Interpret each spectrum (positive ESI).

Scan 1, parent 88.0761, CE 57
52.035|86
60.081|245 (C3H10N+ loss of CO)
68.050|84
70.066|491 (C4H8N+ loss of H2O)
88.076|1000 (C4H10NO+ (precursor))
Interpretation: C4H10NO+; most likely C4H9NO as [M+H]+. No structure assigned. (p = 0.96). Retention time: 1.3 min.
Possible structures for C4H9NO [M+H]+ (probability): Morpholine, C1COCCN1 0.39 | 2-(1-Aziridinyl)ethanol, OCCN1CC1 0.06 | something else 0.55

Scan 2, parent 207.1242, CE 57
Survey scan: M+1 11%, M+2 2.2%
61.085|24
66.034|67 (C4H4N+ loss of C6H11N3O)
83.061|383 (C4H7N2+ loss of C6H8N2O)
93.070|36
124.087|257 (C6H10N3+ loss of C4H5NO)
148.087|207 (C8H10N3+ loss of C2H5NO)
165.078|75 (C7H9N4O+ loss of C3H6)
165.114|1000 (C8H13N4+ loss of C2H2O)
166.098|88 (C8H12N3O+ loss of C2H3N)
207.124|306 (C10H15N4O+ (precursor))
Interpretation: C10H15N4O+; most likely C10H14N4O as [M+H]+. No structure assigned. (p = 0.80). Retention time: 1.3 min.

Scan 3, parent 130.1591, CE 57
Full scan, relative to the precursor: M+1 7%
66.978|126
73.079|146
84.045|134
84.081|152
86.097|674 (C5H12N+ loss of C3H8)
88.113|211 (C5H14N+ loss of C3H6)
130.159|1000 (C8H20N+ (precursor))
Interpretation: The ion is C8H20N+. (p = 1.00). Retention time: 1.7 min.

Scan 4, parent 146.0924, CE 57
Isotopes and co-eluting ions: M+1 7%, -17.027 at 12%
57.990|209
86.060|797 (C4H8NO+ loss of CH4N2O)
87.044|1000 (C4H7O2+ loss of CH5N3)
91.936|210
104.071|308 (C4H10NO2+ loss of CH2N2)
110.989|202
146.093|919 (C5H12N3O2+ (precursor))
Interpretation: C5H12N3O2+; most likely C5H11N3O2 as [M+H]+. No structure assigned. (p = 0.92). Retention time: 2.5 min.
Possible structures for C5H11N3O2 [M+H]+ (probability): 4-guanidinobutanoic acid, NC(N)=NCCCC(=O)O 0.27 | 4-(hydrazinylmethylideneamino)butanoic acid, NN=CNCCCC(=O)O 0.21 | something else 0.52

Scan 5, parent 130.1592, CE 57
57.071|252 (C4H9+ loss of C4H11N)
74.097|153 (C4H12N+ loss of C4H8)
84.044|111
86.097|466 (C5H12N+ loss of C3H8)
120.112|98
130.159|1000 (C8H20N+ (precursor))
Interpretation: The ion is C8H20N+. (p = 1.00). Retention time: 0.8 min.

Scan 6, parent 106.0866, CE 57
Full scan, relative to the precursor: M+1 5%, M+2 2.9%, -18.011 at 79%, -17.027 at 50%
58.066|1000 (C3H8N+ loss of CH4O2)
88.076|60 (C4H10NO+ loss of H2O)
89.084|86
106.087|436 (C4H12NO2+ (precursor))
Interpretation: C4H12NO2+; most likely C4H11NO2 as [M+H]+. No structure assigned. (p = 0.92). Retention time: 2.1 min.
Possible structures for C4H11NO2 [M+H]+ (probability): 2-hydroxy-N,N-dimethylethanamine oxide, C[N+](C)([O-])CCO 0.49 | something else 0.51

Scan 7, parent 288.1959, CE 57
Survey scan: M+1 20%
72.046|33
94.076|32
144.080|32
170.106|30
185.120|48 (C13H15N+•)
186.128|114 (C13H16N+ loss of C5H10O2)
198.128|47 (C14H16N+ loss of C4H10O2)
200.143|198 (C14H18N+ loss of C4H8O2)
212.144|39 (C15H18N+ loss of C3H8O2)
214.160|38 (C15H20N+ loss of C3H6O2)
228.175|45 (C16H22N+ loss of C2H4O2)
242.190|60
265.089|30
270.185|112 (C18H24NO+ loss of H2O)
278.974|31
288.196|1000 (C18H26NO2+ (precursor))
Interpretation: The ion is C18H26NO2+. (p = 0.99). Retention time: 1.4 min.

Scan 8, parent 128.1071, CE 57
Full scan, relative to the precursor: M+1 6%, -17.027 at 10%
58.066|184 (C3H8N+ loss of C4H6O)
60.045|602 (C2H6NO+ loss of C5H8)
69.070|471 (C5H9+ loss of C2H5NO)
128.107|1000 (C7H14NO+ (precursor))
Interpretation: The ion is C7H14NO+. (p = 1.00). Retention time: 1.1 min.
Possible structures for C7H13NO [M+H]+ (probability): N-cyclopentylacetamide, CC(=O)NC1CCCC1 0.17 | 2,4,4-trimethyl-5,6-dihydro-1,3-oxazine, CC1=NC(C)(C)CCO1 0.04 | something else 0.79

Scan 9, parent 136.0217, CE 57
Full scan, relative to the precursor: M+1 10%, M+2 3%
65.039|66 (C5H5+ loss of C2HNS)
67.906|20
91.055|65
94.040|23
95.049|50
105.044|23
109.011|181 (C6H5S+ loss of HCN)
119.035|51
136.022|1000 (C7H6NS+ (precursor))
Interpretation: The ion is C7H6NS+. (p = 1.00). Retention time: 3.5 min.

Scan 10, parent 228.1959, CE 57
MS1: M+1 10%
55.055|371 (C4H7+ loss of C9H19NO2)
55.973|168
67.055|665 (C5H7+ loss of C8H19NO2)
69.071|214 (C5H9+ loss of C8H17NO2)
81.070|455 (C6H9+ loss of C7H17NO2)
83.086|362 (C6H11+ loss of C7H15NO2)
95.050|385 (C6H7O+ loss of C7H19NO)
95.086|1000 (C7H11+ loss of C6H15NO2)
109.102|284 (C8H13+ loss of C5H13NO2)
134.829|197
141.002|200
170.028|224
175.147|431
193.158|312
207.941|193
211.168|286
Interpretation: The ion is C13H26NO2+. (p = 1.00). Retention time: 1.5 min.

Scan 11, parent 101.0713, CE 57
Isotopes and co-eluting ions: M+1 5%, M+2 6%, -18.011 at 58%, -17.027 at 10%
56.050|94 (C3H6N+ loss of CH3NO)
83.061|164 (C4H7N2+ loss of H2O)
84.045|249 (C4H6NO+ loss of NH3)
101.071|1000 (C4H9N2O+ (precursor))
Interpretation: The ion is C4H9N2O+. (p = 1.00). Retention time: 2.1 min.

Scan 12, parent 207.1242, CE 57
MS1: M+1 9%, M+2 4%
66.035|86 (C4H4N+ loss of C6H11N3O)
83.061|418 (C4H7N2+ loss of C6H8N2O)
124.087|351 (C6H10N3+ loss of C4H5NO)
148.087|201 (C8H10N3+ loss of C2H5NO)
165.078|83 (C7H9N4O+ loss of C3H6)
165.114|1000 (C8H13N4+ loss of C2H2O)
166.098|125 (C8H12N3O+ loss of C2H3N)
207.124|298 (C10H15N4O+ (precursor))
Interpretation: C10H15N4O+; most likely C10H14N4O as [M+H]+. No structure assigned. (p = 0.80). Retention time: 0.7 min.

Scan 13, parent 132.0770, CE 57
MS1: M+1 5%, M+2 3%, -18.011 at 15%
86.097|124
90.055|1000 (C3H8NO2+ loss of CH2N2)
90.904|41
110.916|49
114.067|46 (C4H8N3O+ loss of H2O)
132.077|616 (C4H10N3O2+ (precursor))
Interpretation: C4H10N3O2+; most likely C4H9N3O2 as [M+H]+. No structure assigned. Class: Carboxylic acids and derivatives. (p = 0.93). Retention time: 2.7 min.
Possible structures (probability): Creatine, CN(CC(=O)O)C(=N)N as [M+H]+ 0.30 | 5,6-Dihydrouracil, O=C1CCNC(=O)N1 as [M+NH4]+ 0.06 | something else 0.64

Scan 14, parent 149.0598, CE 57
53.039|85 (C4H5+ loss of C5H4O2)
65.039|1000 (C5H5+ loss of C4H4O2)
77.039|44 (C6H5+ loss of C3H4O2)
93.034|117 (C6H5O+ loss of C3H4O)
95.049|251 (C6H7O+ loss of C3H2O)
98.037|50
105.034|820 (C7H5O+ loss of C2H4O)
111.044|131 (C6H7O2+ loss of C3H2)
121.029|735 (C7H5O2+ loss of C2H4)
121.040|243
141.030|46
143.936|41
147.045|44
149.060|521 (C9H9O2+ (precursor))
Interpretation: The ion is C9H9O2+. (p = 1.00). Retention time: 3.4 min.
Possible structures for C9H10O3 [M+H-H2O]+ (probability): Ethyl salicylate, CCOC(=O)c1ccccc1O 0.36 | 2-Ethoxybenzoic acid, CCOc1ccccc1C(=O)O 0.03 | something else 0.61

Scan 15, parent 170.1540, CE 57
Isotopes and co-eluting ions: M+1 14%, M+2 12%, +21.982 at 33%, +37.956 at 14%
57.034|602 (C3H5O+ loss of C7H15N)
81.071|202 (C6H9+ loss of C4H11NO)
95.049|157
98.097|1000 (C6H12N+ loss of C4H8O)
101.013|141
150.827|125
153.128|618 (C10H17O+ loss of NH3)
170.155|206 (C10H20NO+ (precursor))
Interpretation: The ion is C10H20NO+. (p = 0.98). Retention time: 1.4 min.

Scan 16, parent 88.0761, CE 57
60.081|275 (C3H10N+ loss of CO)
70.066|509 (C4H8N+ loss of H2O)
71.049|71 (C4H7O+ loss of NH3)
88.076|1000 (C4H10NO+ (precursor))
Interpretation: C4H10NO+; most likely C4H9NO as [M+H]+. No structure assigned. (p = 0.92). Retention time: 2.6 min.
Possible structures for C4H9NO [M+H]+ (probability): 3-aminobutan-2-one, CC(=O)C(C)N 0.07 | Isobutyramide, CC(C)C(N)=O 0.05 | something else 0.88

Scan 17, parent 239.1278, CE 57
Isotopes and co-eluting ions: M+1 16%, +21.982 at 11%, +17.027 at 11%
59.050|558 (C3H7O+ loss of C10H12O3)
71.104|255
91.055|260 (C7H7+ loss of C6H12O4)
95.050|286 (C6H7O+ loss of C7H12O3)
100.978|245
105.034|1000 (C7H5O+ loss of C6H14O3)
163.075|696 (C10H11O2+ loss of C3H8O2)
Interpretation: C13H19O4+; most likely C13H18O4 as [M+H]+. No structure assigned. (p = 0.95). Retention time: 2.3 min.
Possible structures for C13H18O4 [M+H]+ (probability): 2-[2-(2-methoxyethoxy)ethoxy]-1-phenylethanone, COCCOCCOCC(=O)c1ccccc1 0.14 | 1-(2-hydroxypropoxy)propan-2-yl benzoate, CC(O)COCC(C)OC(=O)c1ccccc1 0.09 | something else 0.77

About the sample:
Mass spectrometer: Thermo Q Exactive HF hybrid Orbitrap
Run type: blank
Study: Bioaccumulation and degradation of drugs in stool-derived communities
